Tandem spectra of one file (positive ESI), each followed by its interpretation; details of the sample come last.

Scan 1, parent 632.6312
264.2682  100% <C18H34N+>; 282.2788  23% <C18H36NO+>; 252.2686  14% <C17H34N+>; 265.2717  13%
Annotation: Lipid: Cer 18:1;O2/24:0 (C42H83NO3, [M+H-H2O]+). Double-bond positions are not determined. Observed at 25.1 min.

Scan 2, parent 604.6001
586.6052  100%; 264.2672  96% <C18H34N+>; 574.6184  18%; 236.2253  11%; 282.2627  8%; 340.3635  6%
Annotation: Lipid: Cer 18:1;O2/22:0 (C40H79NO3, [M+H-H2O]+). Double-bond positions are not determined. Observed at 24.3 min.

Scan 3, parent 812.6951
264.2680  100% <C18H34N+>; 184.0730  35%; 282.2780  12% <C18H36NO+>; 252.2679  11% <C17H34N+>; 632.6325  4% <C42H82NO2+ (loss of C6H12O6)>; 185.0768  3%
Annotation: HexCer 18:1;O2/24:0, C48H93NO8, [M+H]+; hexosylceramide by its class-specific fragments. Observed at 24.3 min.

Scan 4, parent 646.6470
264.2682  100% <C18H34N+>; 282.2787  22% <C18H36NO+>; 252.2686  13% <C17H34N+>; 265.2718  6%; 278.2841  4%
Annotation: Level 3: Cer 18:1;O2/25:0 | C43H85NO3 | [M+H-H2O]+. Double-bond positions are not determined. Observed at 25.5 min.

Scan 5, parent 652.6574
634.6484  100% <C42H84NO2+ (loss of H2O)>; 284.2946  35% <C18H38NO+>; 266.2839  18% <C18H36N+>; 368.3882  18% <C24H50NO+>; 302.3052  8% <C18H40NO2+>; 616.6387  7% <C42H82NO+ (loss of 2 H2O)>
Annotation: [M+H]+ of Cer 42:0;O2, C42H85NO3; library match, given at the level the spectrum supports. Only the total of carbons and double bonds is known. Compound class: ceramide. Observed at 25.4 min.

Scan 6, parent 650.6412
264.2679  100% <C18H34N+>; 282.2784  26% <C18H36NO+>; 252.2680  15% <C17H34N+>; 300.2901  10% <C18H38NO2+>; 213.1089  4%; 328.3183  4%; 529.4315  3%; 116.9939  3%; 276.8932  3%; 606.9857  3%
Annotation: [M+H]+ of Cer 18:1;O2/24:0, C42H83NO3 (rule-based lipid annotation). Double-bond positions are not determined. Observed at 25.1 min.

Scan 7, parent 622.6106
264.2681  100% <C18H34N+>; 300.2897  43% <C18H38NO2+>; 282.2783  36% <C18H36NO+>; 236.2372  21% <C16H30N+>; 252.2687  7% <C17H34N+>; 622.6115  6% <C40H80NO3+ precursor>; 98.1142  3%; 379.6524  3%; 439.9073  3%
Annotation: Level 3: Cer 18:1;O2/22:0 | C40H79NO3 | [M+H]+. Observed at 24.3 min.

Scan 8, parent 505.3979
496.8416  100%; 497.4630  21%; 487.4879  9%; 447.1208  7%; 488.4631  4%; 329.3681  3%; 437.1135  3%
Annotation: Unknown. Observed at 24.7 min.

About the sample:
Organism: Homo sapiens
Instrument: LTQ Velos ETD
Sample metadata: material: blood plasma; method: LC-MS/MS lipidomics positive mode; clinical group: undiagnosed disease network participant (proband or relative)
Data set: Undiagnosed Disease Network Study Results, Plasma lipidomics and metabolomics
